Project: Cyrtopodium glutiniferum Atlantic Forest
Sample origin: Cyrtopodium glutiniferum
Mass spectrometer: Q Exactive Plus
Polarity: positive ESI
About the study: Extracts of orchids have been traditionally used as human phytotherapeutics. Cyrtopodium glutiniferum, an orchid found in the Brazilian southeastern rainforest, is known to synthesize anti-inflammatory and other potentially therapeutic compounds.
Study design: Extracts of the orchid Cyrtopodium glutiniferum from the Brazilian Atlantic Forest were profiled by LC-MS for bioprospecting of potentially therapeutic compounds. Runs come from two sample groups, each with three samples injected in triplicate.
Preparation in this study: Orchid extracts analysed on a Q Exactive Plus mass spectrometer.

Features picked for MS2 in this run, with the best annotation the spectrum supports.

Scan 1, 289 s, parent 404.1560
107.050 100 C7H7O+
97.029 79 C5H5O2+
263.077 72 C10H15O8+
127.040 59 C6H7O3+
101.024 30 C4H5O3+
373.130 22
85.029 21 C4H5O2+
69.034 16 C4H5O+
264.080 7
123.045 7 C7H7O2+
145.050 6 C6H9O4+
183.065 5 C9H11O4+
288.110 5 C12H18NO7+
95.050 5 C6H7O+
99.045 5 C5H7O2+
70.066 4
207.138 4
131.049 4 C9H7O+
C17H26NO10+; most likely C17H22O10 as [M+NH4]+. No structure assigned. Class: Saccharolipids. Estimated probability 0.99.

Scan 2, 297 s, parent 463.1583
463.159 100 C21H28NaO10+ precursor
205.048 66 C9H10NaO4+
266.077 8 C11H15NaO6+•
206.051 6
C21H28NaO10+; most likely C21H28O10 as [M+Na]+. No structure assigned. Estimated probability 0.90.
Chance of each structure for C21H28O10 [M+Na]+: COc1cc(C(O)C(CO)Oc2c(OC)cc(C(O)C(O)CO)cc2OC)ccc1O: 0.23; none of these: 0.77

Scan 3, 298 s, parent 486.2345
183.066 100 C9H11O4+
243.087 41 C11H15O6+
123.045 33 C7H7O2+
155.071 28 C8H11O3+
95.050 14 C6H7O+
184.069 9
140.047 7
244.091 5
C23H36NO10+; most likely C23H32O10 as [M+NH4]+. No structure assigned. Estimated probability 1.00.

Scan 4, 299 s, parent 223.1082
93.071 100 C7H9+
165.055 79 C9H9O3+ loss of C2H6N2
181.098 52 C9H13N2O2+ loss of C2H2O
121.065 47 C8H9O+
223.109 35 C11H15N2O3+ precursor
79.055 30 C6H7+
163.123 25
58.066 25 C3H8N+
205.134 23
206.082 23 C11H12NO3+ loss of NH3
91.055 21 C7H7+
137.071 20 C7H9N2O+ loss of C4H6O2
81.034 17 C5H5O+
60.082 16 C3H10N+
164.071 15 C9H10NO2+ loss of C2H5NO
119.050 15 C8H7O+
178.086 13
179.117 12
205.098 12 C11H13N2O2+ loss of H2O
123.044 11 C7H7O2+
95.050 11 C6H7O+
149.023 11 C8H5O3+ loss of C3H10N2
206.118 10
150.091 8 C9H12NO+ loss of C2H3NO2
177.140 8
183.066 8
110.061 8 C6H8NO+
206.046 8
Composition C11H15N2O3+; not identified further. Estimated probability 0.98.

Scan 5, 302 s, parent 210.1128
210.113 100 C11H16NO3+ precursor
164.108 15 C10H14NO+ loss of CH2O2
192.103 12 C11H14NO2+ loss of H2O
134.097 12 C9H12N+ loss of C2H4O3
180.102 6 C10H14NO2+ loss of CH2O
167.118 6
162.092 3 C10H12NO+ loss of CH4O2
124.100 3
193.096 2
151.086 2
165.102 2
125.108 2
149.060 1 C9H9O2+ loss of C2H7NO
135.100 1
192.066 1
81.034 1 C5H5O+
164.071 1 C9H10NO2+ loss of C2H6O
165.112 1
71.050 1 C4H7O+
96.045 1 C5H6NO+
175.087 1
150.091 1 C9H12NO+ loss of C2H4O2
193.134 1
99.044 1 C5H7O2+
147.092 1
123.045 1 C7H7O2+ loss of C4H9NO
105.034 1 C7H5O+
122.060 1 C7H8NO+ loss of C4H8O2
Composition C11H16NO3+; not identified further. Estimated probability 1.00.

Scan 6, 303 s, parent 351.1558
351.156 100 C17H23N2O6+ precursor
333.146 22 C17H21N2O5+ loss of H2O
315.135 17 C17H19N2O4+ loss of 2 H2O
215.119 13 C13H15N2O+
242.106 8 C14H14N2O2+•
219.114 8 C12H15N2O2+
297.124 7 C17H17N2O3+ loss of 3 H2O
334.149 6
316.138 5
260.116 4 C14H16N2O3+•
277.119 4 C14H17N2O4+ loss of C3H6O2
259.108 3 C14H15N2O3+ loss of C3H8O3
241.134 3 C15H17N2O+
269.129 3
256.121 3 C15H16N2O2+•
201.102 3 C12H13N2O+
243.112 3
216.122 3
300.112 2 C16H16N2O4+•
213.102 2
231.114 2 C13H15N2O2+
214.110 2
287.140 2 C16H19N2O3+ loss of CH2O2 + H2O
200.095 2
261.123 2
298.129 2
270.133 1
228.126 1
Composition C17H23N2O6+; not identified further. Estimated probability 0.94.

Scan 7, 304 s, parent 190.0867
190.087 100 C11H12NO2+ precursor
172.076 25 C11H10NO+ loss of H2O
149.024 19
69.034 18 C4H5O+
122.060 7 C7H8NO+ loss of C4H4O
144.103 7
72.082 7
81.034 6 C5H5O+
162.076 6
162.092 5 C10H12NO+ loss of CO
126.056 4 C6H8NO2+ loss of C5H4
108.045 4 C6H6NO+ loss of C5H6O
96.045 4 C5H6NO+ loss of C6H6O
134.061 4 C8H8NO+ loss of C3H4O
149.071 3
172.097 3
116.071 3
131.086 3 C10H11+ loss of CHNO2
105.963 3
173.080 3
150.027 3
98.061 3 C5H8NO+ loss of C6H4O
145.065 3 C10H9O+ loss of CH3NO
121.029 3 C7H5O2+ loss of C4H7N
133.101 2
84.045 2 C4H6NO+
113.042 2
146.096 2 C10H12N+ loss of CO2
Composition C11H12NO2+; not identified further. Estimated probability 0.97.

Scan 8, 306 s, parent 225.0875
225.088 100 C10H13N2O4+ precursor
208.061 68 C10H10NO4+ loss of NH3
207.078 51 C10H11N2O3+ loss of H2O
180.066 20 C9H10NO3+ loss of CH3NO
162.055 20 C9H8NO2+ loss of CH5NO2
190.051 13 C10H8NO3+ loss of H2O + NH3
209.064 12
165.091 9
134.061 6 C8H8NO+ loss of C2H5NO3
123.045 5 C7H7O2+
208.099 4
95.050 4 C6H7O+
137.060 4 C8H9O2+ loss of C2H4N2O2
180.043 4
180.101 4
91.055 4 C7H7+
179.068 3
148.040 3 C8H6NO2+ loss of C2H7NO2
179.084 3
140.071 3 C7H10NO2+ loss of C3H3NO2
181.069 3
93.071 3 C7H9+
81.034 3 C5H5O+
C10H13N2O4+; most likely C10H12N2O4 as [M+H]+. No structure assigned. Estimated probability 0.73.

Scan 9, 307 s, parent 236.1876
177.139 100 C11H17N2+ loss of CH5N3
236.188 50 C12H22N5+ precursor
192.103 21
178.143 13
140.035 12
219.163 8
174.092 4
112.040 4
135.092 4 C8H11N2+
C12H22N5+; most likely C12H21N5 as [M+H]+. No structure assigned. Estimated probability 0.96.

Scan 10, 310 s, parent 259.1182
167.071 100 C9H11O3+ loss of C3H8O3
170.058 54 C8H10O4+•
166.087 22
214.123 17
168.074 14
155.071 13 C8H11O3+
140.047 8
123.045 6 C7H7O2+
171.061 5
152.047 5
148.076 5
C12H19O6+; most likely C12H18O6 as [M+H]+. No structure assigned. Class: Benzene and substituted derivatives. Estimated probability 0.97.
Chance of each structure for C12H18O6 [M+H]+: 3-[4-(hydroxymethyl)-2,6-dimethoxyphenoxy]propane-1,2-diol, COc1cc(CO)cc(OC)c1OCC(O)CO: 0.30; COc1cc(CO)cc(OC)c1OC(CO)CO (in silico): 0.06; none of these: 0.64

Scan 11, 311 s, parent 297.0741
107.050 100 C7H7O+
297.074 66 C12H18KO6+ precursor
192.070 33
135.044 28 C8H7O2+
174.059 27
88.076 11
192.102 9
131.050 8 C9H7O+
128.053 7
70.066 7
279.133 6
136.062 6
102.038 5
180.067 5
166.087 5
87.045 5 C4H7O2+
81.034 5 C5H5O+
C12H18KO6+; most likely C12H18O6 as [M+K]+. No structure assigned. This ion alone may not settle the call. Estimated probability 0.92.

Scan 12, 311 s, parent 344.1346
147.044 100 C9H7O2+
165.055 62 C9H9O3+
85.029 19 C4H5O2+
148.048 11
107.050 9 C7H7O+
166.059 8
119.050 8 C8H7O+
89.060 8 C4H9O2+
298.119 7
327.202 7
110.072 6
C15H22NO8+; most likely C15H18O8 as [M+NH4]+. No structure assigned. Estimated probability 0.96.
Chance of each structure for C15H18O8 [M+NH4]+: O=C(O)C=Cc1ccc(OC2OC(CO)C(O)C(O)C2O)cc1: 0.30; Coumaroyl Hexoside, O=C(C=Cc1ccc(O)cc1)OC1OC(CO)C(O)C(O)C1O: 0.08; O=C(O)C=Cc1ccccc1OC1OC(CO)C(O)C(O)C1O: 0.05; none of these: 0.57
